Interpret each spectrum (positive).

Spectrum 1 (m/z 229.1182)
70.0654 129 C4H8N+
86.0601 66 C4H8NO+
86.0965 39
114.0550 100 C5H8NO2+
114.0912 25
116.0706 231 C5H10NO2+
146.0922 30
172.0062 32
184.0968 369 C9H14NO3+
185.1004 35
212.0917 999 C10H14NO4+
212.1275 50
213.0951 129
229.1202 35 C10H17N2O4+ (precursor)
-> Ion formula C10H17N2O4+; adduct and structure open. Elutes at 33 s.

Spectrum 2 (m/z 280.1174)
70.0654 246 C4H8N+
72.0811 226 C4H10N+
84.0808 170 C5H10N+
120.0808 786 C8H10N+
123.0790 267
131.0575 287
132.0114 191
132.0807 259 C9H10N+
150.0585 200
198.0913 167 C13H12NO+
216.1022 184 C13H14NO2+
234.1125 999 C13H16NO3+
262.1071 506 C14H16NO4+
280.1177 493 C14H18NO5+ (precursor)
-> Ion formula C14H18NO5+; adduct and structure open. May be an in-source fragment. Elutes at 32 s.

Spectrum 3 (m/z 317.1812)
70.0654 134 C4H8N+
72.0810 291 C4H10N+
84.0809 88 C5H10N+
86.0965 999 C5H12N+
116.0706 132 C5H10NO2+
143.1178 297 C7H15N2O+
148.0603 147 C5H10NO4+
171.1128 75 C8H15N2O2+
183.1128 110 C9H15N2O2+
185.1647 304 C10H21N2O+
200.1392 258 C9H18N3O2+
201.1233 100 C9H17N2O3+
213.1598 105 C11H21N2O2+
228.1343 64 C10H18N3O3+
-> C13H25N4O5+; most likely C13H24N4O5 as [M+H]+. No structure assigned. Elutes at 33 s.

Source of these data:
Sample origin: Mus musculus
Mass spectrometer: Q Exactive
Study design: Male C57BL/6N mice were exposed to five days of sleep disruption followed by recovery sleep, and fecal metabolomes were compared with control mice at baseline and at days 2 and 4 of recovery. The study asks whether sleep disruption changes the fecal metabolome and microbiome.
Strain: C57BL/6N
Material: feces
Method: C18 UHPLC, Q Exactive, positive mode
Dataset: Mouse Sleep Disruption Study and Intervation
